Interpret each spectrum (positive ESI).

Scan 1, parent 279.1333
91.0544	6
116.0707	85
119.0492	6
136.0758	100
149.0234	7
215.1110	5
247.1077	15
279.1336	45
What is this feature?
C14H18N2O4, seen as [M+H]+. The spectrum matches tyrosyl-proline, NC(Cc1ccc(O)cc1)C(=O)N1CCCC1C(=O)O (MSI level 2). Retention time: 4.0 min.
Peak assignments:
279.1336 C14H19N2O4+ (precursor)
136.0758 C8H10NO+ tyrosine immonium
119.0492 C8H7O+ (loss of C6H12N2O3)
116.0707 C5H10NO2+ (*N1CCCC1C(=O)O)
91.0544 C7H7+ benzyl/tropylium

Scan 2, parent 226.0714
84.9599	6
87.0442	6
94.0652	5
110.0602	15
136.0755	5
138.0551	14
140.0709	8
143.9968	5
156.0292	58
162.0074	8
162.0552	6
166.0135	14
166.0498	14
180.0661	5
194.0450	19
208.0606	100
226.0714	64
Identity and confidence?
C10H12NO5+; most likely C10H11NO5 as [M+H]+. No structure assigned. Confidence 0.84. Retention time: 4.0 min.
Peak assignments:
226.0714 C10H12NO5+ (precursor)
208.0606 C10H10NO4+ (loss of H2O)
194.0450 C9H8NO4+ (loss of CH4O)
180.0661 C9H10NO3+ (loss of CH2O2)
166.0498 C8H8NO3+ (loss of C2H4O2)
166.0135 C7H4NO4+ (loss of C3H8O)
162.0552 C9H8NO2+ (loss of CH2O2 + H2O)
156.0292 C6H6NO4+ (loss of C4H6O)
140.0709 C7H10NO2+ (loss of C3H2O3)
138.0551 C7H8NO2+ (loss of C3H4O3)
136.0755 C8H10NO+ (loss of C2H2O4)
110.0602 C6H8NO+ (loss of C4H4O4)
94.0652 C6H8N+ (loss of C4H4O5)
87.0442 C4H7O2+ (loss of C6H5NO3)

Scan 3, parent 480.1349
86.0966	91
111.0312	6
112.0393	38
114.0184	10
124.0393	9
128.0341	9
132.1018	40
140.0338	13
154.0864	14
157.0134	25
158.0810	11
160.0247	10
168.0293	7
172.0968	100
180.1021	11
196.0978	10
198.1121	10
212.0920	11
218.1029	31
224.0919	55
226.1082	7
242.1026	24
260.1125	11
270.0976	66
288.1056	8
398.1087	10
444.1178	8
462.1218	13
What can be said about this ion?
Precursor ion composition C18H26NO14+; no structure assigned. Retention time: 4.1 min.
Peak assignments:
398.1087 C17H20NO10+ (loss of CH6O4)
270.0976 C12H16NO6+
260.1125 C11H18NO6+
242.1026 C11H16NO5+
226.1082 C11H16NO4+
224.0919 C11H14NO4+
218.1029 C9H16NO5+
212.0920 C10H14NO4+
198.1121 C10H16NO3+
196.0978 C10H14NO3+
180.1021 C10H14NO2+
172.0968 C8H14NO3+
168.0293 C7H6NO4+
160.0247 C5H6NO5+
158.0810 C7H12NO3+
157.0134 C6H5O5+
154.0864 C8H12NO2+
140.0338 C6H6NO3+
132.1018 C6H14NO2+
128.0341 C5H6NO3+
124.0393 C6H6NO2+
114.0184 C4H4NO3+
112.0393 C5H6NO2+
86.0966 C5H12N+

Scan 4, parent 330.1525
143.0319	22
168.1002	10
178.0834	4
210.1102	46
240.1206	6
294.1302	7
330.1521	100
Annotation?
C13H25NNaO7+; most likely C13H25NO7 as [M+Na]+. No structure assigned. Confidence 0.98. Retention time: 4.1 min.
Peak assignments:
330.1521 C13H25NNaO7+ (precursor)
240.1206 C10H19NNaO4+ (loss of C3H6O3)
210.1102 C9H17NNaO3+ (loss of C4H8O4)
178.0834 C8H13NNaO2+ (loss of C5H12O5)
168.1002 C7H15NNaO2+ (loss of C6H10O5)
143.0319 C4H8NaO4+ (loss of C9H17NO3)

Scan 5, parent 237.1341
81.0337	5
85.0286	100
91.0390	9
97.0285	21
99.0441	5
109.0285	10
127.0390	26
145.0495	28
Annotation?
C10H21O6+; most likely C10H20O6 as [M+H]+. No structure assigned. Likely class: Organooxygen compounds. Confidence 0.99. Retention time: 4.1 min.
Peak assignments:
127.0390 C6H7O3+ (loss of C4H14O3)
109.0285 C6H5O2+ (loss of C4H16O4)
99.0441 C5H7O2+ (loss of C5H14O4)
97.0285 C5H5O2+ (loss of C5H16O4)
91.0390 C3H7O3+ (loss of C7H14O3)
85.0286 C4H5O2+ (loss of C6H16O4)
81.0337 C5H5O+ (loss of C5H16O5)
Ranked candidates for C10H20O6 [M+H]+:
Butyl-a-glucopyranoside, CCCCOC1OC(CO)C(O)C(O)C1O (11%)
2-butan-2-yloxy-6-(hydroxymethyl)oxane-3,4,5-triol, CCC(C)OC1OC(CO)C(O)C(O)C1O (5%)
2-(hydroxymethyl)-6-(2-methylpropoxy)oxane-3,4,5-triol, CC(C)COC1OC(CO)C(O)C(O)C1O (5%)
none of these (79%)

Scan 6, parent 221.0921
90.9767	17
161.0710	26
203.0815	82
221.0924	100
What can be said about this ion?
C11H13N2O3+; most likely C11H12N2O3 as [M+H]+. No structure assigned. Confidence 0.93. Retention time: 4.3 min.
Peak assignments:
221.0924 C11H13N2O3+ (precursor)
203.0815 C11H11N2O2+ (loss of H2O)
161.0710 C9H9N2O+ (loss of C2H4O2)
Ranked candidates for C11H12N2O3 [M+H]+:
3-(6-methoxy-1H-benzimidazol-2-yl)propanoic acid, COc1ccc2nc(CCC(=O)O)[nH]c2c1 (10%)
none of these (90%)

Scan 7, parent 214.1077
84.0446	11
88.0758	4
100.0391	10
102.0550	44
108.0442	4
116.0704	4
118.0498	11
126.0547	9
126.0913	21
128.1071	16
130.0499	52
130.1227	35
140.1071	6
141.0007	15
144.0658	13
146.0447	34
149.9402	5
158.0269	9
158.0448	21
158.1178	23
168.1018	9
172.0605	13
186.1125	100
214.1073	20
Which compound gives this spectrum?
Ion formula C10H16NO4+; adduct and structure open. Confidence 0.99. Retention time: 4.3 min.
Peak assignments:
214.1073 C10H16NO4+ (precursor)
186.1125 C9H16NO3+ (loss of CO)
172.0605 C7H10NO4+ (loss of C3H6)
168.1018 C9H14NO2+ (loss of CH2O2)
158.1178 C8H16NO2+ (loss of C2O2)
158.0448 C6H8NO4+ (loss of C4H8)
146.0447 C5H8NO4+ (loss of C5H8)
144.0658 C6H10NO3+ (loss of C4H6O)
140.1071 C8H14NO+ (loss of C2H2O3)
130.1227 C7H16NO+ (loss of C3O3)
130.0499 C5H8NO3+ (loss of C5H8O)
128.1071 C7H14NO+ (loss of C3H2O3)
126.0913 C7H12NO+ (loss of C3H4O3)
126.0547 C6H8NO2+ (loss of C4H8O2)
118.0498 C4H8NO3+ (loss of C6H8O)
116.0704 C5H10NO2+ (loss of C5H6O2)
108.0442 C6H6NO+ (loss of C4H10O3)
102.0550 C4H8NO2+ (loss of C6H8O2)
100.0391 C4H6NO2+ (loss of C6H10O2)
88.0758 C4H10NO+ (loss of C6H6O3)
84.0446 C4H6NO+ (loss of C6H10O3)

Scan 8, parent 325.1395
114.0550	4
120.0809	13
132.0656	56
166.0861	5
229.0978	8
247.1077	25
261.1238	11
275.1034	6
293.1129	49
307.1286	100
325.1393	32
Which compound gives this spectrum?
C15H21N2O6+; most likely C15H20N2O6 as [M+H]+. No structure assigned. Likely class: Carboxylic acids and derivatives. Confidence 1.00. Retention time: 4.4 min.
Peak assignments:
325.1393 C15H21N2O6+ (precursor)
307.1286 C15H19N2O5+ (loss of H2O)
293.1129 C14H17N2O5+ (loss of CH4O)
275.1034 C14H15N2O4+ (loss of CH6O2)
261.1238 C14H17N2O3+ (loss of CH2O2 + H2O)
247.1077 C13H15N2O3+ (loss of C2H6O3)
229.0978 C13H13N2O2+ (loss of C2H8O4)
166.0861 C9H12NO2+ (loss of C6H9NO4)
132.0656 C5H10NO3+ (loss of C10H11NO3)
120.0809 C8H10N+
114.0550 C5H8NO2+
Ranked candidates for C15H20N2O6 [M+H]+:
COC(=O)CC(O)C(N)C(=O)NC(Cc1ccccc1)C(=O)O (in silico) (16%)
none of these (84%)

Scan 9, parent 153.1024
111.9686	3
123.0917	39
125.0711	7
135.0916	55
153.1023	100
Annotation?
C8H13N2O+; most likely C8H12N2O as [M+H]+. No structure assigned. Confidence 0.95. Retention time: 4.4 min.
Peak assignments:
153.1023 C8H13N2O+ (precursor)
135.0916 C8H11N2+ (loss of H2O)
125.0711 C6H9N2O+ (loss of C2H4)
123.0917 C7H11N2+ (loss of CH2O)
Ranked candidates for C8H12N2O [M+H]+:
2-(3,6-dimethylpyrazin-2-yl)ethanol, Cc1cnc(C)c(CCO)n1 (30%)
2-(5,6-dimethylpyrazin-2-yl)ethanol, Cc1ncc(CCO)nc1C (7%)
Cc1cnc(CCO)c(C)n1 (in silico) (6%)
none of these (57%)

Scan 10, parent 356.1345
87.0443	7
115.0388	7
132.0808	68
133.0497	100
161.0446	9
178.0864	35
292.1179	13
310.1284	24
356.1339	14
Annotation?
Ion formula C16H22NO8+; adduct and structure open. Confidence 0.97. Retention time: 4.4 min.
Peak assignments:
356.1339 C16H22NO8+ (precursor)
310.1284 C15H20NO6+ (loss of CH2O2)
292.1179 C15H18NO5+ (loss of CH2O2 + H2O)
178.0864 C10H12NO2+ (loss of C6H10O6)
161.0446 C6H9O5+ (loss of C10H13NO3)
133.0497 C5H9O4+
132.0808 C9H10N+
115.0388 C5H7O3+
87.0443 C4H7O2+

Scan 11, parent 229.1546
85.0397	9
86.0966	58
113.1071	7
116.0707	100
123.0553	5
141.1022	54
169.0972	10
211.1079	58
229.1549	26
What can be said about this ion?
C11H21N2O3+; most likely C11H20N2O3 as [M+H]+. No structure assigned. Likely class: Carboxylic acids and derivatives. Confidence 0.94. Retention time: 4.5 min.
Peak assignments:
229.1549 C11H21N2O3+ (precursor)
169.0972 C8H13N2O2+ (loss of C3H8O)
141.1022 C7H13N2O+ (loss of C4H8O2)
123.0553 C6H7N2O+ (loss of C5H14O2)
116.0707 C5H10NO2+ (loss of C6H11NO)
113.1071 C6H13N2+ (loss of C5H8O3)
86.0966 C5H12N+ (loss of C6H9NO3)
85.0397 C3H5N2O+ (loss of C8H16O2)

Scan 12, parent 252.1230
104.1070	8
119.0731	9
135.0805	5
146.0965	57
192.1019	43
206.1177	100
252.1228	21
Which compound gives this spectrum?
C13H18NO4+; most likely C13H17NO4 as [M+H]+. No structure assigned. Likely class: Carboxylic acids and derivatives. Confidence 1.00. Retention time: 4.6 min.
Peak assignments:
252.1228 C13H18NO4+ (precursor)
206.1177 C12H16NO2+ (loss of CH2O2)
192.1019 C11H14NO2+ (loss of C2H4O2)
146.0965 C10H12N+ (loss of C3H6O4)
135.0805 C9H11O+ (loss of C4H7NO3)
104.1070 C5H14NO+ (loss of C8H4O3)
Ranked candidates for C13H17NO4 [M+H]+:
COC(=O)C(C)NC(Cc1ccccc1)C(=O)O (in silico) (10%)
1-methyl hydrogen 3-phenyl-2(s),2'(s)-iminodipropionate, COC(=O)C(Cc1ccccc1)NC(C)C(=O)O (8%)
CC(CC(=O)O)NC(Cc1ccccc1)C(=O)O (in silico) (4%)
none of these (78%)

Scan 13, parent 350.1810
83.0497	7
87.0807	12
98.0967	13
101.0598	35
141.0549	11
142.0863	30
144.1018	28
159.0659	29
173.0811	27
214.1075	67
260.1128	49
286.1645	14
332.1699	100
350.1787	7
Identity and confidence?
C15H28NO8+; most likely C15H27NO8 as [M+H]+. No structure assigned. Confidence 0.93. Retention time: 4.6 min.
Peak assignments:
350.1787 C15H28NO8+ (precursor)
332.1699 C15H26NO7+ (loss of H2O)
286.1645 C14H24NO5+ (loss of CH2O2 + H2O)
260.1128 C11H18NO6+ (loss of C4H10O2)
214.1075 C10H16NO4+ (loss of C5H12O4)
173.0811 C8H13O4+ (loss of C7H15NO4)
159.0659 C7H11O4+ (loss of C8H17NO4)
144.1018 C7H14NO2+
142.0863 C7H12NO2+
141.0549 C7H9O3+
101.0598 C5H9O2+
98.0967 C6H12N+
87.0807 C5H11O+
83.0497 C5H7O+

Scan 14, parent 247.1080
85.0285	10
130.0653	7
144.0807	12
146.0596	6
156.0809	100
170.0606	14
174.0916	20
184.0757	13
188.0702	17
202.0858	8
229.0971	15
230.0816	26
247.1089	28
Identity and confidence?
C13H15N2O3+; most likely C13H14N2O3 as [M+H]+. No structure assigned. Confidence 0.93. Retention time: 4.6 min.
Peak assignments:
247.1089 C13H15N2O3+ (precursor)
230.0816 C13H12NO3+ (loss of NH3)
229.0971 C13H13N2O2+ (loss of H2O)
202.0858 C12H12NO2+ (loss of CH3NO)
188.0702 C11H10NO2+ (loss of C2H5NO)
184.0757 C12H10NO+ (loss of CH5NO2)
174.0916 C11H12NO+ (loss of C2H3NO2)
170.0606 C11H8NO+ (loss of C2H7NO2)
156.0809 C11H10N+ (loss of C2H5NO3)
146.0596 C9H8NO+ (loss of C4H7NO2)
144.0807 C10H10N+ (loss of C3H5NO3)
130.0653 C9H8N+ (loss of C4H7NO3)
85.0285 C4H5O2+ (loss of C9H10N2O)
Ranked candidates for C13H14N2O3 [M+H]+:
O=C(O)C1Cc2c([nH]c3ccccc23)C(CO)N1 (43%)
2-amino-5-(1H-indol-3-yl)-4-oxopentanoic acid, NC(CC(=O)Cc1c[nH]c2ccccc12)C(=O)O (4%)
none of these (53%)

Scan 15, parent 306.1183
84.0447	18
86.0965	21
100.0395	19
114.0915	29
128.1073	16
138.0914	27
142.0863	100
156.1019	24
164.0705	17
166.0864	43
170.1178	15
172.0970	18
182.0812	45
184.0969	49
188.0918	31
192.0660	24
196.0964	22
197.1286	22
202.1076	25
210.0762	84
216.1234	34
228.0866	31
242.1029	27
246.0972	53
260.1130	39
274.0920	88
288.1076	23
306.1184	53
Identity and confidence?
Ion formula C12H20NO8+; adduct and structure open. Likely class: Carboxylic acids and derivatives. Confidence 1.00. Retention time: 4.7 min.
Peak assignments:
306.1184 C12H20NO8+ (precursor)
288.1076 C12H18NO7+ (loss of H2O)
274.0920 C11H16NO7+ (loss of CH4O)
260.1130 C11H18NO6+ (loss of CH2O2)
246.0972 C10H16NO6+ (loss of C2H4O2)
242.1029 C11H16NO5+ (loss of CH2O2 + H2O)
228.0866 C10H14NO5+ (loss of C2H6O3)
216.1234 C10H18NO4+ (loss of C2H2O4)
210.0762 C10H12NO4+ (loss of C2H8O4)
202.1076 C9H16NO4+ (loss of C3H4O4)
196.0964 C10H14NO3+ (loss of C2H6O5)
192.0660 C10H10NO3+ (loss of C2H10O5)
188.0918 C8H14NO4+ (loss of C4H6O4)
184.0969 C9H14NO3+ (loss of C3H6O5)
182.0812 C9H12NO3+ (loss of C3H8O5)
172.0970 C8H14NO3+ (loss of C4H6O5)
170.1178 C9H16NO2+ (loss of C3H4O6)
166.0864 C9H12NO2+ (loss of C3H8O6)
164.0705 C9H10NO2+ (loss of C3H10O6)
156.1019 C8H14NO2+ (loss of C4H6O6)
142.0863 C7H12NO2+ (loss of C5H8O6)
138.0914 C8H12NO+ (loss of C4H8O7)
128.1073 C7H14NO+ (loss of C5H6O7)
114.0915 C6H12NO+ (loss of C6H8O7)
100.0395 C4H6NO2+
86.0965 C5H12N+
84.0447 C4H6NO+

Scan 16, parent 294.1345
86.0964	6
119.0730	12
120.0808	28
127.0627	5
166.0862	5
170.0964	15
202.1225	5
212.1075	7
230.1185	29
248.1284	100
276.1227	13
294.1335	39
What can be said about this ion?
C15H20NO5+; most likely C15H19NO5 as [M+H]+. No structure assigned. Likely class: Carboxylic acids and derivatives. Confidence 0.95. Retention time: 4.7 min.
Peak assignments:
294.1335 C15H20NO5+ (precursor)
276.1227 C15H18NO4+ (loss of H2O)
248.1284 C14H18NO3+ (loss of CH2O2)
230.1185 C14H16NO2+ (loss of CH2O2 + H2O)
212.1075 C14H14NO+ (loss of CH6O4)
202.1225 C13H16NO+ (loss of C2H4O4)
170.0964 C12H12N+ (loss of C3H8O5)
166.0862 C9H12NO2+ (loss of C6H8O3)
120.0808 C8H10N+ (loss of C7H10O5)
119.0730 C8H9N+•
86.0964 C5H12N+

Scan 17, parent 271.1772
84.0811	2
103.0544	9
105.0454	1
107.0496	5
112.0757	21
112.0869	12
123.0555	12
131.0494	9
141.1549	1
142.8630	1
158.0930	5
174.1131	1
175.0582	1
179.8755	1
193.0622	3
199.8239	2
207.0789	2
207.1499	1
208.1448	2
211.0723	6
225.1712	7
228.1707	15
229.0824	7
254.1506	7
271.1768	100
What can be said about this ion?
Tentative composition C12H23N4O3+. Confidence 0.79. Retention time: 4.7 min.
Peak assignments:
271.1768 C12H23N4O3+ (precursor)
254.1506 C12H20N3O3+ (loss of NH3)
228.1707 C11H22N3O2+ (loss of HNCO)
225.1712 C11H21N4O+ (loss of CH2O2)
208.1448 C11H18N3O+ (loss of CH5NO2)
174.1131 C8H16NO3+ (loss of C4H7N3)
158.0930 C6H12N3O2+ (loss of C6H11NO)
131.0494 C9H7O+ (loss of C3H16N4O2)
123.0555 C6H7N2O+ (loss of C6H16N2O2)
112.0869 C5H10N3+ (loss of C7H13NO3)
112.0757 C6H10NO+ (loss of C6H13N3O2)
107.0496 C7H7O+ (loss of C5H16N4O2)
105.0454 C6H5N2+ (loss of C6H18N2O3)
103.0544 C8H7+ (loss of C4H16N4O3)
84.0811 C5H10N+ (loss of C7H13N3O3)

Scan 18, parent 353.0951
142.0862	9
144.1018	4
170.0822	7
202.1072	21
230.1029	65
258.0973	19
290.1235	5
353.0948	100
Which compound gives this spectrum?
Not annotated. Retention time: 4.8 min.

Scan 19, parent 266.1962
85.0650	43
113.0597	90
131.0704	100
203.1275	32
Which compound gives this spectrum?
C12H28NO5+; most likely C12H24O5 as [M+NH4]+. No structure assigned. Confidence 0.82. Retention time: 4.8 min.
Peak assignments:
203.1275 C10H19O4+ (loss of C2H9NO)
131.0704 C6H11O3+ (loss of C6H17NO2)
113.0597 C6H9O2+ (loss of C6H19NO3)
85.0650 C5H9O+ (loss of C7H19NO4)

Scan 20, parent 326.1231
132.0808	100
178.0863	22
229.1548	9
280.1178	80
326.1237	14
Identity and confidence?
C15H20NO7+; most likely C15H19NO7 as [M+H]+. No structure assigned. Likely class: Carboxylic acids and derivatives. Confidence 0.96. Retention time: 4.8 min.
Peak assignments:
326.1237 C15H20NO7+ (precursor)
280.1178 C14H18NO5+ (loss of CH2O2)
178.0863 C10H12NO2+ (loss of C5H8O5)
132.0808 C9H10N+ (loss of C6H10O7)

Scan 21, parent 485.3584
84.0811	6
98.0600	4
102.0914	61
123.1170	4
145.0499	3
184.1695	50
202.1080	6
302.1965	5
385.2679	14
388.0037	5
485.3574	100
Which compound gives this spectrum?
C26H49N2O6+; most likely C26H48N2O6 as [M+H]+. No structure assigned. Likely class: Piperidines. Confidence 0.98. Retention time: 4.9 min.
Peak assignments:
485.3574 C26H49N2O6+ (precursor)
302.1965 C15H28NO5+ (loss of C11H21NO)
202.1080 C9H16NO4+
184.1695 C11H22NO+
145.0499 C6H9O4+
123.1170 C9H15+
102.0914 C5H12NO+
98.0600 C5H8NO+
84.0811 C5H10N+
Ranked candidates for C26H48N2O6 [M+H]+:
CC1(C)CC(OC(=O)CCC(=O)OC2CC(C)(C)N(CCO)C(C)(C)C2)CC(C)(C)N1CCO (49%)
CCON1C(C)(C)CC(OC(=O)CCC(=O)OC2CC(C)(C)N(OCC)C(C)(C)C2)CC1(C)C (5%)
none of these (46%)

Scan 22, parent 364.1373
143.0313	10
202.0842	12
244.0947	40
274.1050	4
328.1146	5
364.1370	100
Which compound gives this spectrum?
C16H23NNaO7+; most likely C16H23NO7 as [M+Na]+. No structure assigned. Confidence 0.95. Retention time: 4.9 min.
Peak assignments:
364.1370 C16H23NNaO7+ (precursor)
274.1050 C13H17NNaO4+ (loss of C3H6O3)
244.0947 C12H15NNaO3+ (loss of C4H8O4)
202.0842 C10H13NNaO2+ (loss of C6H10O5)
143.0313 C4H8NaO4+
Ranked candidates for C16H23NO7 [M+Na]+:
COc1cc(C=CCNC(C=O)C(O)C(O)C(O)CO)ccc1O (30%)
COC(=O)C(Cc1ccccc1)NC(C=O)C(O)C(O)C(O)CO (in silico) (9%)
none of these (61%)

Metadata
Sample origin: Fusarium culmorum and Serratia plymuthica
Acquired on: Q-Exactive
Preparation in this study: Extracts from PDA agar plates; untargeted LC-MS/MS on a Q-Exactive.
This injection: treatment: co-culture interaction zone; medium: PDA agar
Dataset: Fusarium - Serratia Interaction
Keywords: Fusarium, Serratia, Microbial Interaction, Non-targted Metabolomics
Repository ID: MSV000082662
